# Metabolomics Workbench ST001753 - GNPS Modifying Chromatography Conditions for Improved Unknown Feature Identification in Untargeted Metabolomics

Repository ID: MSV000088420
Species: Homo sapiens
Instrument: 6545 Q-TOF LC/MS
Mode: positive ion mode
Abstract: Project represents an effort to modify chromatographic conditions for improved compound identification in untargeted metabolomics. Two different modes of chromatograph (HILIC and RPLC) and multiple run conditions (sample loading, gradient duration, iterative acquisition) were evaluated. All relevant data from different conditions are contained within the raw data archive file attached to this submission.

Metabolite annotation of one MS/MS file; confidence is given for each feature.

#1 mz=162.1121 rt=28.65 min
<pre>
(41.039,5) <C3H5+>
(43.018,55) <C2H3O+>
(57.034,18) <C3H5O+>
(58.065,3)
(59.073,3)
(60.081,85) <C3H10N+>
(85.029,63) <C4H5O2+ (loss of C3H11NO)>
(102.091,36) <C5H12NO+ (loss of C2H4O2)>
(103.039,100) <C4H7O3+ (loss of C3H9N)>
(162.112,45) <C7H16NO3+ precursor>
</pre>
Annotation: Ion formula C7H16NO3+; adduct and structure open. Likely class: Organonitrogen compounds. (p = 1.00)

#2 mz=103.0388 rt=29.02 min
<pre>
(41.038,7) <C3H5+ (loss of CH2O3)>
(43.019,100) <C2H3O+ (loss of C2H4O2)>
(43.044,2)
(47.012,12) <CH3O2+ (loss of C3H4O)>
(57.034,63) <C3H5O+ (loss of CH2O2)>
(58.066,14)
(59.070,11)
(60.076,4)
(85.028,31) <C4H5O2+ (loss of H2O)>
</pre>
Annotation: Ion formula C4H7O3+; adduct and structure open. (p = 1.00)

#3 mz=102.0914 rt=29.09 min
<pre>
(43.018,5) <C2H3O+ (loss of C3H9N)>
(58.065,90) <C3H8N+ dimethyliminium>
(59.073,100)
(60.052,4)
(84.079,3)
(86.059,2)
(102.092,16) <C5H12NO+ precursor>
</pre>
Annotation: C5H12NO, seen as [M]+; assigned to Glycine betaine aldehyde, C[N+](C)(C)CC=O. (p = 0.94).
Ranked candidates for C5H12NO [M]+: Glycine betaine aldehyde, C[N+](C)(C)CC=O: 94%; other: 6%

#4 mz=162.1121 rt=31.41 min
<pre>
(41.040,15)
(43.019,71)
(57.033,56) <C3H5O+>
(57.061,3)
(60.081,24) <C3H10N+ protonated trimethylamine>
(61.025,35)
(85.028,92) <C4H5O2+ acylcarnitine marker>
(95.057,13)
(102.088,10)
(103.040,100)
(104.898,2)
(130.076,25)
(162.114,59) <C7H16NO3+ precursor>
</pre>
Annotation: C7H15NO3, seen as [M+H]+. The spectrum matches Carnitine, C(O)(CC(=O)[O-])C[N+](C)(C)C (MSI level 2). Isomers are not excluded.

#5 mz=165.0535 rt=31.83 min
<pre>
(41.039,3)
(43.018,7)
(67.053,7)
(77.039,25) <C6H5+ (loss of C3H4O3)>
(83.061,4)
(91.054,22) <C7H7+ (loss of C2H2O3)>
(95.049,100) <C6H7O+ (loss of C3H2O2)>
(103.053,11)
(109.064,6) <C7H9O+ (loss of C2O2)>
(109.097,3)
(119.048,35) <C8H7O+ (loss of CH2O2)>
(122.091,4)
(123.044,68) <C7H7O2+ (loss of C2H2O)>
</pre>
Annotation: Level 3: related to the [M+H-H2O]+ ion of Tropic acid, O=C(O)C(CO)c1ccccc1, with +O (+15.9949 Da). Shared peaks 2, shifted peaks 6. Ion formula C9H9O3+. Most simply an extra oxygen (hydroxylated or oxidized form), position undetermined. The link is tentative.

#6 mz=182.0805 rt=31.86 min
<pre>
(77.039,7) <C6H5+>
(81.071,8)
(91.054,37) <C7H7+ (loss of C2H5NO3)>
(95.050,20)
(109.064,4) <C7H9O+ (loss of C2H3NO2)>
(118.060,5)
(119.048,80) <C8H7O+ (loss of CH5NO2)>
(123.044,60) <C7H7O2+ (loss of C2H5NO)>
(135.104,7)
(136.075,100) <C8H10NO+ (loss of CH2O2)>
(138.088,7)
(147.042,11)
(165.050,9)
</pre>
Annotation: Putatively Tyrosine (C9H11NO3, [M+H]+): NC(Cc1ccc(O)cc1)C(=O)O Isomers are not excluded.

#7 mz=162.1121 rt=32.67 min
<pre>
(43.018,70) <C2H3O+>
(60.081,33) <C3H10N+>
(72.045,15)
(85.027,6) <C4H5O2+ (loss of C3H11NO)>
(102.090,42) <C5H12NO+ (loss of C2H4O2)>
(102.111,3)
(102.953,22)
(103.038,100) <C4H7O3+ (loss of C3H9N)>
(132.078,6)
(134.060,23)
</pre>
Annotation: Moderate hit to Carnitine, C[N+](C)(C)CC(O)CC(=O)O; C7H16NO3 as [M]+. The formula is firmer than the structure.

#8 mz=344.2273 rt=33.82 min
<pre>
(45.034,100) <C2H5O+>
(45.044,38)
(89.060,84) <C4H9O2+>
(106.035,12)
(113.059,11) <C6H9O2+>
(121.047,11)
(133.085,57) <C6H13O3+>
(210.184,20) <C13H24NO+>
(211.093,12)
(238.175,7)
(239.150,14) <C10H23O6+>
(255.111,11)
(300.269,10)
(327.189,10)
</pre>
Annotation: Ion formula C14H34NO8+; adduct and structure open. (p = 0.99)

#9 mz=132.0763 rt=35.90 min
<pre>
(43.030,15)
(44.050,100) <C2H6N+ (loss of C2H4N2O2)>
(62.930,10)
(87.055,2)
(90.055,26) <C3H8NO2+ (loss of CH2N2)>
(132.074,3)
</pre>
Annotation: C4H9N3O2, seen as [M+H]+; assigned to Creatine, CN(CC(=O)O)C(=N)N. Likely class: Carboxylic acids and derivatives. (p = 0.91).
Ranked candidates for C4H9N3O2 [M+H]+: Creatine, CN(CC(=O)O)C(=N)N: 91%; other: 9%

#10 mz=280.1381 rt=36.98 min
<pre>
(59.036,14)
(69.034,19) <C4H5O+>
(72.081,60) <C4H10N+>
(84.081,34) <C5H10N+>
(97.029,13)
(102.091,45) <C5H12NO+>
(114.090,15)
(118.086,47) <C5H12NO2+>
(127.040,12)
(152.106,11) <C9H14NO+>
(216.121,100) <C10H18NO4+ (loss of CH2O2 + H2O)>
(217.122,13)
(244.114,92)
(262.128,44) <C11H20NO6+ (loss of H2O)>
</pre>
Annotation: C11H22NO7+; most likely C11H21NO7 as [M+H]+. No structure assigned. (p = 0.93).
Ranked candidates for C11H21NO7 [M+H]+: CC(C)C(NC(C=O)C(O)C(O)C(O)CO)C(=O)O: 14%; N-(1-deoxy-fructopyranos-1-yl)-valine betaine, CC(C)C(NCC1(O)OCC(O)C(O)C1O)C(=O)O: 10%; CC(C)C(NCC(=O)C(O)C(O)C(O)CO)C(=O)O: 7%; N-(1-Deoxy-1-fructosyl)valine, CC(C)C(NCC1(O)OC(CO)C(O)C1O)C(=O)O: 5%; CC(C)C(NC1OC(CO)C(O)C(O)C1O)C(=O)O: 4%; other: 60%

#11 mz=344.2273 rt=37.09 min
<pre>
(45.034,72) <C2H5O+>
(45.044,52)
(58.065,9)
(64.928,11)
(87.043,10) <C4H7O2+>
(89.059,100) <C4H9O2+>
(106.087,31)
(133.086,60) <C6H13O3+>
(156.138,16) <C9H18NO+>
(177.112,8) <C8H17O4+>
(199.163,6)
(221.137,12)
(283.269,13)
(287.895,20)
</pre>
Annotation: Ion formula C14H34NO8+; adduct and structure open. Likely class: Organooxygen compounds. (p = 0.99)

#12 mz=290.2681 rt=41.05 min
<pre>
(56.049,11) <C3H6N+>
(57.069,33) <C4H9+>
(74.060,15) <C3H8NO+>
(85.100,4) <C6H13+>
(88.076,10) <C4H10NO+>
(111.081,5) <C7H11O+>
(118.087,8)
(134.094,5)
(173.955,4)
(189.109,3)
(242.247,74) <C15H32NO+ (loss of CH4O2)>
(248.142,9)
(272.253,5)
(290.271,100) <C16H36NO3+ precursor>
</pre>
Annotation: Ion formula C16H36NO3+; adduct and structure open. (p = 0.99).
Ranked candidates for C16H35NO3 [M+H]+: N,N-bis(2-hydroxyethyl)dodecan-1-amine oxide, CCCCCCCCCCCC[N+]([O-])(CCO)CCO: 52%; other: 48%

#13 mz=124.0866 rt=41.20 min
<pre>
(42.034,38) <C2H4N+ (loss of C4H6N2)>
(54.035,5) <C3H4N+ (loss of C3H6N2)>
(56.050,44) <C3H6N+ (loss of C3H4N2)>
(66.033,4) <C4H4N+ (loss of C2H6N2)>
(70.066,7)
(81.044,7) <C4H5N2+ (loss of C2H5N)>
(83.061,100) <C4H7N2+ (loss of C2H3N)>
(95.061,7) <C5H7N2+ (loss of CH3N)>
(96.068,11)
(97.077,22) <C5H9N2+ (loss of HCN)>
(106.064,6)
(107.059,18) <C6H7N2+ (loss of NH3)>
(109.062,6)
(124.086,65) <C6H10N3+ precursor>
</pre>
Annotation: Level 3: related to the [M+H]+ ion of 2,3,5-Trimethylpyrazine, Cc1cnc(C)c(C)n1, with +N -CH (+0.9952 Da). 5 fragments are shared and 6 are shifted. That gives C6H9N3 ([M+H]+). The scaffold is a hypothesis.

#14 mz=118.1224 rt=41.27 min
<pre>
(44.050,28) <C2H6N+ (loss of C4H10O)>
(45.034,12) <C2H5O+ (loss of C4H11N)>
(58.066,100) <C3H8N+ (loss of C3H8O)>
(59.073,91)
(72.081,13) <C4H10N+ (loss of C2H6O)>
(74.096,6) <C4H12N+ (loss of C2H4O)>
(100.113,11) <C6H14N+ (loss of H2O)>
(118.122,8) <C6H16NO+ precursor>
</pre>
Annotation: Ion formula C6H16NO+; adduct and structure open. Likely class: Organonitrogen compounds. (p = 1.00)

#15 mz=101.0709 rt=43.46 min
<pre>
(41.040,5) <C3H5+ (loss of CH4N2O)>
(43.019,14) <C2H3O+ (loss of C2H6N2)>
(56.050,100) <C3H6N+ (loss of CH3NO)>
(72.936,3)
(84.043,75) <C4H6NO+ (loss of NH3)>
</pre>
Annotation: Ion formula C4H9N2O+; adduct and structure open. (p = 1.00)

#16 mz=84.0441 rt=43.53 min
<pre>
(41.039,30) <C3H5+ (loss of HNCO)>
(43.018,2)
(44.014,4)
(55.018,7) <C3H3O+ (loss of CH3N)>
(56.050,100) <C3H6N+ (loss of CO)>
(84.044,31) <C4H6NO+ precursor>
</pre>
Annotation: Ion formula C4H6NO+; adduct and structure open. (p = 1.00)

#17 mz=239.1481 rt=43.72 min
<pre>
(45.034,100) <C2H5O+>
(45.060,2)
(73.066,10)
(85.065,4) <C5H9O+>
(87.043,3)
(89.061,43) <C4H9O2+>
(123.113,4)
(147.116,6)
(149.094,4)
(164.108,3)
(178.082,3)
</pre>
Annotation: C10H23O6+; most likely C10H22O6 as [M+H]+. No structure assigned. Likely class: Organooxygen compounds. (p = 0.92).
Ranked candidates for C10H22O6 [M+H]+: pentaethylene glycol, OCCOCCOCCOCCOCCO: 30%; other: 70%

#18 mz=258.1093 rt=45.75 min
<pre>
(57.032,7)
(57.070,4)
(60.080,10) <C3H10N+>
(72.079,4)
(86.097,23) <C5H12N+>
(104.107,100) <C5H14NO+>
(105.109,4)
(125.000,24) <C2H6O4P+>
(137.095,4)
(166.062,10) <C5H13NO3P+ (loss of C3H8O3)>
(184.072,15) <C5H15NO4P+ (loss of C3H6O2)>
(240.104,4)
</pre>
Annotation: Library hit: Glycero-3-phosphocholine; C8H20NO6P; [M+H]+; C(O)(CO)COP(=O)([O-])OCC[N+](C)(C)C.

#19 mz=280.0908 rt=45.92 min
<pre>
(86.096,23) <C5H12N+>
(104.107,73) <C5H14NO+ choline>
(146.980,2)
(149.022,4)
(186.111,2)
(221.016,100)
(280.090,21) <C8H20NNaO6P+ precursor>
</pre>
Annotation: [M+Na]+, C8H20NO6P, C[N+](C)(C)CCOP(=O)([O-])OCC(O)CO, Glycero-3-phosphocholine [level 2]

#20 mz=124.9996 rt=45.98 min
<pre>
(42.035,32)
(45.034,86) <C2H5O+ (loss of HPO3)>
(69.043,3)
(80.051,5)
(80.974,54) <H2O3P+ (loss of C2H4O)>
(82.065,5)
(84.044,30)
(91.053,2)
(98.984,100) <H4O4P+ (loss of C2H2)>
(107.062,9)
(108.080,9)
(124.999,9) <C2H6O4P+ precursor>
</pre>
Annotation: Ion formula C2H6O4P+; adduct and structure open. Possibly formed in the source. (p = 0.93)
